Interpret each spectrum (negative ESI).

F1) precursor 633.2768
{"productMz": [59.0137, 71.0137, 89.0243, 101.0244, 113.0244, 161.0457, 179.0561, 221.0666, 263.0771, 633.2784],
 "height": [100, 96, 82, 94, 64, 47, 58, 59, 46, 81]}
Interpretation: C29H45O15-; most likely C29H46O15 as [M-H]-. No structure assigned. CE 27.5.
Peak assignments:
  59.0137 C2H3O2-
  71.0137 C3H3O2-
  89.0243 C3H5O3-
  101.0244 C4H5O3-
  113.0244 C5H5O3-
  161.0457 C6H9O5-
  179.0561 C6H11O6-
  221.0666 C8H13O7-
  263.0771 C10H15O8-
  633.2784 C29H45O15- precursor

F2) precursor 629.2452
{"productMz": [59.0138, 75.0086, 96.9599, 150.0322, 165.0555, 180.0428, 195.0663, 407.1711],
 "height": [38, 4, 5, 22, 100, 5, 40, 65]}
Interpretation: C29H41O15-; most likely C27H38O13 as [M+CH3COO]-. No structure assigned. CE 27.5.
Candidates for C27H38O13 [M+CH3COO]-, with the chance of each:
  COc1cc(C(O)C(CO)Oc2c(OC)cc(CCCO)cc2OC)ccc1OC1OC(CO)C(O)C(O)C1O, p=49%
  none of these, p=51%
Peak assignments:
  59.0138 C2H3O2-
  75.0086 C2H3O3-
  150.0322 C8H6O3-•
  165.0555 C9H9O3-
  195.0663 C10H11O4-
  407.1711 C21H27O8-

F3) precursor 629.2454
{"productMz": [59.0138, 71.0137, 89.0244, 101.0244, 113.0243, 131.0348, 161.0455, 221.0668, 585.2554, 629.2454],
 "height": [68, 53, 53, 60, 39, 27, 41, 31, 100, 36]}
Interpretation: Composition C29H41O15-; not identified further. CE 27.5.
Peak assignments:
  59.0138 C2H3O2-
  71.0137 C3H3O2-
  89.0244 C3H5O3-
  101.0244 C4H5O3-
  113.0243 C5H5O3-
  131.0348 C5H7O4-
  161.0455 C6H9O5-
  221.0668 C8H13O7-
  585.2554 C28H41O13-
  629.2454 C29H41O15- precursor

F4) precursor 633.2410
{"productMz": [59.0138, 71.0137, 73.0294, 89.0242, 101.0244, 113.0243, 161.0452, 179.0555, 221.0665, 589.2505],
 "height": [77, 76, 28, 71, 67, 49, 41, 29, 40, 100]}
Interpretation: Composition C28H41O16-; not identified further. CE 27.5.
Peak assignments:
  59.0138 C2H3O2-
  71.0137 C3H3O2-
  73.0294 C3H5O2-
  89.0242 C3H5O3-
  101.0244 C4H5O3-
  113.0243 C5H5O3-
  161.0452 C6H9O5-
  179.0555 C6H11O6-
  221.0665 C8H13O7-
  589.2505 C27H41O14-

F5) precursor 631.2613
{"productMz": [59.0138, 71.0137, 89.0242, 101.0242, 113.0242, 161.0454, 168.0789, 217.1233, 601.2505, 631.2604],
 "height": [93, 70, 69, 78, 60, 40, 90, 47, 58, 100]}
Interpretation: Ion formula probably C29H43O15-. CE 27.5.
Peak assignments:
  59.0138 C2H3O2-
  71.0137 C3H3O2-
  89.0242 C3H5O3-
  101.0242 C4H5O3-
  113.0242 C5H5O3-
  161.0454 C6H9O5-
  168.0789 C9H12O3-•
  217.1233 C14H17O2-
  601.2505 C28H41O14-
  631.2604 C29H43O15- precursor

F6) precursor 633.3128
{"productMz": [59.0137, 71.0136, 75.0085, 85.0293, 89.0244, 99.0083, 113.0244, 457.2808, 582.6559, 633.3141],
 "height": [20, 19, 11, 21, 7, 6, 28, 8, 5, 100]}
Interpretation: Ion formula probably C30H49O14-. CE 27.5.
Peak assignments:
  59.0137 C2H3O2-
  71.0136 C3H3O2-
  75.0085 C2H3O3-
  85.0293 C4H5O2-
  89.0244 C3H5O3-
  99.0083 C4H3O3-
  113.0244 C5H5O3-
  457.2808 C24H41O8-
  633.3141 C30H49O14- precursor

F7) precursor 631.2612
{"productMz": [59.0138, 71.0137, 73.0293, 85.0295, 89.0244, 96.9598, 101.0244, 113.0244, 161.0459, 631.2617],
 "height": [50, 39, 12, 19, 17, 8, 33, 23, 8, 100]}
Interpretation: Level 4: C29H43O15-. CE 27.5.
Peak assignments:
  59.0138 C2H3O2-
  71.0137 C3H3O2-
  73.0293 C3H5O2-
  85.0295 C4H5O2-
  89.0244 C3H5O3-
  101.0244 C4H5O3-
  113.0244 C5H5O3-
  161.0459 C6H9O5-
  631.2617 C29H43O15- precursor

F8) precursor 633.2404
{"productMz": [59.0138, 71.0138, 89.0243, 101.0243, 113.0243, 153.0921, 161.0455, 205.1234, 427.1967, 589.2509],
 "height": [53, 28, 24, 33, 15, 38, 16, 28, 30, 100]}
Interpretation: Composition C28H41O16-; not identified further. CE 27.5.
Peak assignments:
  59.0138 C2H3O2-
  71.0138 C3H3O2-
  89.0243 C3H5O3-
  101.0243 C4H5O3-
  113.0243 C5H5O3-
  153.0921 C9H13O2-
  161.0455 C6H9O5-
  205.1234 C13H17O2-
  427.1967 C21H31O9-
  589.2509 C27H41O14-

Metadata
Study organism: Selaginella moellendorffii
Acquired on: Q Exactive
Title: Reference metabolome of Selaginella moellendorffii, several tissues, redundant spectra removed
